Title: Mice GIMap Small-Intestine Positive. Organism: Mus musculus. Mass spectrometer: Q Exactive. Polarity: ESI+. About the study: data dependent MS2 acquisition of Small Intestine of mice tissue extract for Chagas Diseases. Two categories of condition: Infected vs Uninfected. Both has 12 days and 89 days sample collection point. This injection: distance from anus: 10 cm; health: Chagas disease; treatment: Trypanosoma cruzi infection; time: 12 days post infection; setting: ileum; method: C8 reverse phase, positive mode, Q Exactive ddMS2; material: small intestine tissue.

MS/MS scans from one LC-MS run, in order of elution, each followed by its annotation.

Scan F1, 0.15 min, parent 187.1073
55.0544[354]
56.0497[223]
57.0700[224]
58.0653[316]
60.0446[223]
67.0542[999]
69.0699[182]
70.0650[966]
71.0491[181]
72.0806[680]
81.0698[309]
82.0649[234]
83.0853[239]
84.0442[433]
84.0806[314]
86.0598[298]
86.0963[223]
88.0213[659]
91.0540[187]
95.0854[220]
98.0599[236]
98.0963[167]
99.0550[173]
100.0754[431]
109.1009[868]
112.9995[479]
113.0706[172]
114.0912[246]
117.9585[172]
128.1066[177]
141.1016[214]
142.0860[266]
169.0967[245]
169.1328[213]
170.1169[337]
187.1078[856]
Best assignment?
Ion formula probably C8H15N2O3+. Estimated probability 0.85.
Peak assignments: 55.0544 = C4H7+; 56.0497 = C3H6N+; 57.0700 = C4H9+; 58.0653 = C3H8N+; 60.0446 = C2H6NO+; 67.0542 = C5H7+; 69.0699 = C5H9+; 70.0650 = C4H8N+; 71.0491 = C4H7O+; 72.0806 = C4H10N+; 81.0698 = C6H9+; 82.0649 = C5H8N+; 83.0853 = C6H11+; 84.0442 = C4H6NO+; 84.0806 = C5H10N+; 86.0598 = C4H8NO+; 86.0963 = C5H12N+; 91.0540 = C7H7+ (CH8N2O3 lost); 95.0854 = C7H11+ (CH4N2O3 lost); 98.0599 = C5H8NO+ (C3H7NO2 lost); 98.0963 = C6H12N+ (C2H3NO3 lost); 99.0550 = C4H7N2O+ (C4H8O2 lost); 100.0754 = C5H10NO+ (C3H5NO2 lost); 113.0706 = C5H9N2O+ (C3H6O2 lost); 114.0912 = C6H12NO+ (C2H3NO2 lost); 128.1066 = C7H14NO+ (CHNO2 lost); 141.1016 = C7H13N2O+ (CH2O2 lost); 142.0860 = C7H12NO2+ (CH3NO lost); 169.0967 = C8H13N2O2+ (H2O lost); 187.1078 = C8H15N2O3+ (precursor)

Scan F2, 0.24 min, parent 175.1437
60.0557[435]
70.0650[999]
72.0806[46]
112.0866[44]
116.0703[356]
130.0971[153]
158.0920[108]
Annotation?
Ion formula C8H19N2O2+; adduct and structure open. Likely class: Carboxylic acids and derivatives. Estimated probability 1.00.
Peak assignments: 70.0650 = C4H8N+; 72.0806 = C4H10N+; 116.0703 = C5H10NO2+ (C3H9N lost)

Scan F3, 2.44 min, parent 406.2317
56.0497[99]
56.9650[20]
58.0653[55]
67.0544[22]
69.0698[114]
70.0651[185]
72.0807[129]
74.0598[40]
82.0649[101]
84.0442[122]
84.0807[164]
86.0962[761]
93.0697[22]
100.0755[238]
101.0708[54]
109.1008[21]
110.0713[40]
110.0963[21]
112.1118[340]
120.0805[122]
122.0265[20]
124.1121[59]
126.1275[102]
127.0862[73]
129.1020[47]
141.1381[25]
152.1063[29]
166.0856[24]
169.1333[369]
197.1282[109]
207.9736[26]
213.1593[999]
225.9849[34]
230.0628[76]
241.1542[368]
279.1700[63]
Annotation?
Ion C21H32N3O5+, likely [M+H]+ of C21H31N3O5; structure open. Estimated probability 0.97.
Peak assignments: 56.0497 = C3H6N+; 58.0653 = C3H8N+; 69.0698 = C5H9+; 70.0651 = C4H8N+; 72.0807 = C4H10N+; 82.0649 = C5H8N+; 84.0442 = C4H6NO+; 84.0807 = C5H10N+; 86.0962 = C5H12N+; 100.0755 = C5H10NO+; 101.0708 = C4H9N2O+; 112.1118 = C7H14N+; 120.0805 = C8H10N+; 124.1121 = C8H14N+; 126.1275 = C8H16N+; 127.0862 = C6H11N2O+; 129.1020 = C6H13N2O+; 169.1333 = C9H17N2O+; 197.1282 = C10H17N2O2+; 213.1593 = C11H21N2O2+; 241.1542 = C12H21N2O3+; 279.1700 = C15H23N2O3+

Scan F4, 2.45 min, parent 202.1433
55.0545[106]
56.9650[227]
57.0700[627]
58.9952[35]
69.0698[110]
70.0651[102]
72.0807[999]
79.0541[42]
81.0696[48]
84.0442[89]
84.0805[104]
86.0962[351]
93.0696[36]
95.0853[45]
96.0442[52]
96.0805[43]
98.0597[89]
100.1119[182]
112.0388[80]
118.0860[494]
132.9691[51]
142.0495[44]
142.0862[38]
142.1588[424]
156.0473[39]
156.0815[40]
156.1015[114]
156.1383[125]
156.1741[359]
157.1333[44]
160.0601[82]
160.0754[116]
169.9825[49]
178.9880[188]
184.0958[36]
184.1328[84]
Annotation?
Ion C10H20NO3+, likely [M+H]+ of C10H19NO3; structure open. Likely class: Carboxylic acids and derivatives. Estimated probability 0.92.
Peak assignments: 55.0545 = C4H7+; 57.0700 = C4H9+; 69.0698 = C5H9+; 70.0651 = C4H8N+; 72.0807 = C4H10N+; 79.0541 = C6H7+; 81.0696 = C6H9+; 84.0442 = C4H6NO+; 84.0805 = C5H10N+; 86.0962 = C5H12N+; 95.0853 = C7H11+; 96.0442 = C5H6NO+; 96.0805 = C6H10N+; 98.0597 = C5H8NO+; 100.1119 = C6H14N+; 118.0860 = C5H12NO2+ (C5H8O lost); 156.1015 = C8H14NO2+ (C2H6O lost); 156.1383 = C9H18NO+ (CH2O2 lost); 184.1328 = C10H18NO2+ (H2O lost)

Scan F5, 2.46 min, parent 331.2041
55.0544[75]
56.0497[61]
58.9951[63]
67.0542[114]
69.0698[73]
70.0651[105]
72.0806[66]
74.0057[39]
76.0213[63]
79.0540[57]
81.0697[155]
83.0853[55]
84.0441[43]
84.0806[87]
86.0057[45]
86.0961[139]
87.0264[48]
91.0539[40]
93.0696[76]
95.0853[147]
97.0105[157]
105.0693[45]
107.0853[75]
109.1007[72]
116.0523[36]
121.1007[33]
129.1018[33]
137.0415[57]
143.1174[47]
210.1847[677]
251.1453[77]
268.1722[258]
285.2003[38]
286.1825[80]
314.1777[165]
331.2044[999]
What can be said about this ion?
Ion C16H31N2O3S+, likely [M+H]+ of C16H30N2O3S; structure open. Estimated probability 0.81.
Peak assignments: 55.0544 = C4H7+; 56.0497 = C3H6N+; 58.9951 = C2H3S+; 67.0542 = C5H7+; 69.0698 = C5H9+; 70.0651 = C4H8N+; 72.0806 = C4H10N+; 74.0057 = C2H4NS+; 76.0213 = C2H6NS+; 79.0540 = C6H7+; 81.0697 = C6H9+; 83.0853 = C6H11+; 84.0441 = C4H6NO+; 84.0806 = C5H10N+; 86.0057 = C3H4NS+; 86.0961 = C5H12N+; 87.0264 = C4H7S+; 91.0539 = C7H7+; 93.0696 = C7H9+; 95.0853 = C7H11+; 97.0105 = C5H5S+; 105.0693 = C8H9+; 107.0853 = C8H11+; 109.1007 = C8H13+; 116.0523 = C5H10NS+; 121.1007 = C9H13+; 129.1018 = C6H13N2O+; 137.0415 = C8H9S+; 143.1174 = C7H15N2O+; 210.1847 = C13H24NO+; 251.1453 = C15H23OS+ (CH8N2O2 lost); 268.1722 = C15H26NOS+ (CH5NO2 lost); 286.1825 = C15H28NO2S+ (CH3NO lost); 314.1777 = C16H28NO3S+ (NH3 lost); 331.2044 = C16H31N2O3S+ (precursor)
